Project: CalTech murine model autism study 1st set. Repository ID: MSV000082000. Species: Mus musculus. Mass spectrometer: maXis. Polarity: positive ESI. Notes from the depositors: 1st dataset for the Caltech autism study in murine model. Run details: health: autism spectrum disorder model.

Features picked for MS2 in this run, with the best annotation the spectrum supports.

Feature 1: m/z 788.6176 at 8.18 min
98.9806|3;124.9981|3;184.0720|100 C5H15NO4P+;600.4984|3;605.5467|13 C39H73O4+;785.5234|4;785.5885|8;786.6061|4;788.6230|13
Which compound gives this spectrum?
Fragments are those of a phosphatidylcholine. Mass fits PC 36:1, C44H86NO8P, as [M+H]+. Sum composition; the individual chains are not resolved.

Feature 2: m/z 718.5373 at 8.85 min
125.1054|8;136.1194|9;144.0935|10;183.0667|5;184.0723|100 C5H15NO4P+;185.0788|5 C9H13O4+;197.0452|6;262.1486|5;264.2668|10 C18H34N+;274.0950|12 C12H19O5P+•;333.1751|6;522.3962|5;575.5139|6 C34H72O4P+;577.4247|5;577.5187|78 C37H69O4+;578.5328|22;597.3326|6;718.5427|25 C39H77NO8P+ (precursor)
What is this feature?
The ion is C39H77NO8P+. (p = 0.99)

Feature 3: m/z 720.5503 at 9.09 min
86.0965|9 C5H12N+;159.1154|3;184.0715|100 C5H15NO4P+;185.0768|10;250.9480|3;265.2465|4;282.2835|5;292.0982|10;415.2566|3;539.4335|3;577.5187|39 C37H69O4+;578.5241|24 C33H73NO4P+;687.9860|3;701.2310|5;718.5590|16;720.5508|45 C39H79NO8P+ (precursor)
Which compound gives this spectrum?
phosphatidylcholine; PC 31:0; C39H78NO8P; [M+H]+.

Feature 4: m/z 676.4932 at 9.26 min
125.0003|7 C2H6O4P+;184.0726|100 C5H15NO4P+;185.0760|5;313.2744|8;535.5115|5;676.4946|48 C36H71NO8P+ (precursor)
Best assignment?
PC 28:1, C36H70NO8P, [M+H]+; phosphatidylcholine by its class-specific fragments.

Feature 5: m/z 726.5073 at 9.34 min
125.0032|3;184.0724|100 C5H15NO4P+;197.0440|4;264.2665|4 C18H34N+;274.0925|6;292.1045|4;339.2886|5 C21H39O3+;724.5373|3;726.5037|22 C40H73NO8P+ (precursor)
What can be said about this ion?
Level 3: PC 32:4 | C40H72NO8P | [M+H]+.

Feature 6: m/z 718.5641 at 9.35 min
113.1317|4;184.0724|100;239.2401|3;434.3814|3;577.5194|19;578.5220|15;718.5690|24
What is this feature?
No annotation.

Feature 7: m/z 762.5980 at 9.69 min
124.9984|5 C2H6O4P+;184.0724|100 C5H15NO4P+;185.0755|6;758.5705|4;759.5704|8;760.5843|21;762.6005|12 C42H85NO8P+ (precursor)
What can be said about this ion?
Level 3: PC 34:0 | C42H84NO8P | [M+H]+.

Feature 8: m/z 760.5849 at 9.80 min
124.9980|3;184.0724|100 C5H15NO4P+;185.0754|5;756.5551|3;757.5552|8;758.5645|6;760.5857|65 C42H83NO8P+ (precursor)
What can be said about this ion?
Likely formula C42H82NO8P ([M+H]+, ion C42H83NO8P+). (p = 0.96)

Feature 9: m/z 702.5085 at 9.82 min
184.0725|100 C5H15NO4P+;185.0758|6;313.2750|6;339.2905|4;702.5060|32 C38H73NO8P+ (precursor)
Best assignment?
Lipid: PC 30:2 (C38H72NO8P, [M+H]+). Only the total of carbons and double bonds is known.

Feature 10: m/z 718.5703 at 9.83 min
101.0692|17;124.9971|7;184.0722|100 C5H15NO4P+;185.0755|8;186.0772|4;264.2677|4;341.3135|3;577.5201|6;578.5164|4;683.2308|8;718.5733|19 C40H81NO7P+ (precursor)
Identity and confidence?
ether phosphatidylcholine; PC O-32:1; C40H80NO7P; [M+H]+.

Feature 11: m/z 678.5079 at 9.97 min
184.0721|100 C5H15NO4P+;185.0757|8;678.5057|40 C36H73NO8P+ (precursor)
Which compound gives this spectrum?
PC 28:0, C36H72NO8P, [M+H]+; phosphatidylcholine by its class-specific fragments.

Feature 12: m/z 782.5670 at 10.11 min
86.0950|2;125.0000|3;146.9809|19 C2H5NaO4P+;184.0728|72;185.0761|5;577.5200|8;578.5225|3;599.5002|16;600.5024|4;639.5712|2;723.4940|15 C39H73NaO8P+ loss of C3H9N;724.5016|5;778.5377|13;779.5417|29;780.5473|7;782.5682|100 C42H82NNaO8P+ (precursor)
Best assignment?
The ion is C42H82NNaO8P+. (p = 0.97)
